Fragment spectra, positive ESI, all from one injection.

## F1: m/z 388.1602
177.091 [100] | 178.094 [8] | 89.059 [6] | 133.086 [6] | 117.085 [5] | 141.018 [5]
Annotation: Likely formula C17H22O9 ([M+NH4]+, ion C17H26NO9+). Collision energy 25.

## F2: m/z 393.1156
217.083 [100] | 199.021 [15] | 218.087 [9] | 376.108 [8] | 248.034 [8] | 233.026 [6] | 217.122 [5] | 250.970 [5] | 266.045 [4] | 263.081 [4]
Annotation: Fragment formulas: 217.083 C11H14NaO3+, 199.021 C6H8NaO6+. Likely formula C17H22O9 ([M+Na]+, ion C17H22NaO9+). Collision energy 25.

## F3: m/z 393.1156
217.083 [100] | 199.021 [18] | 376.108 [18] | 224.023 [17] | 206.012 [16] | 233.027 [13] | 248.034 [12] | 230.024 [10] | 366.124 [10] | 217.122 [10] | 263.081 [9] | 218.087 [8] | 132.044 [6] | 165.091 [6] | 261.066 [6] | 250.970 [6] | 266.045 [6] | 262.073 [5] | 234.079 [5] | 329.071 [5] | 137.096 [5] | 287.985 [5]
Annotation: Assigned ions: 233.027 C6H10NaO8+, 217.122 C14H17O2+, 217.083 C11H14NaO3+, 199.021 C6H8NaO6+. Likely formula C17H22O9 ([M+Na]+, ion C17H22NaO9+). Collision energy 30.

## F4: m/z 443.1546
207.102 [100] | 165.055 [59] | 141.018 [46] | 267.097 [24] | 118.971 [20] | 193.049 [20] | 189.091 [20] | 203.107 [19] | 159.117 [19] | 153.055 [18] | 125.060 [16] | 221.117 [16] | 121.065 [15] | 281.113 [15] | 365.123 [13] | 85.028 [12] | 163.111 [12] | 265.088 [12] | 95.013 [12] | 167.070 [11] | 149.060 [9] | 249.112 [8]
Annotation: Main product ions: 207.102 C12H15O3+, 193.049 C10H9O4+, 165.055 C9H9O3+, 141.018 C6H5O4+. Composition C20H27O11+; not identified further. Collision energy 40.

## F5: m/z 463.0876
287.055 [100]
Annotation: Level 2: Kaempferol 3-glucuronide | C21H18O12 | [M+H]+ | O=C(O)C1OC(Oc2c(-c3ccc(O)cc3)oc3cc(O)cc(O)c3c2=O)C(O)C(O)C1O Stereochemistry is not determined. Collision energy 25.

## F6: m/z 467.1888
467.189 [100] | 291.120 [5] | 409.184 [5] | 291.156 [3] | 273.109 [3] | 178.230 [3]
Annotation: Composition C21H32NaO10+; not identified further. Collision energy 30.

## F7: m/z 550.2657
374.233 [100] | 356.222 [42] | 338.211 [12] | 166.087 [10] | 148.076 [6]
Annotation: Peaks explained: 374.233 C22H32NO4+, 356.222 C22H30NO3+. Likely formula C28H39NO10 ([M+H]+, ion C28H40NO10+). Collision energy 60.

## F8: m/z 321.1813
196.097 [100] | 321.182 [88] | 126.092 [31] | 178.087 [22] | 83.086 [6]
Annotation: Ion formula probably C17H25N2O4+. Collision energy 25.

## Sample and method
Source given for the study: Homo sapiens
Data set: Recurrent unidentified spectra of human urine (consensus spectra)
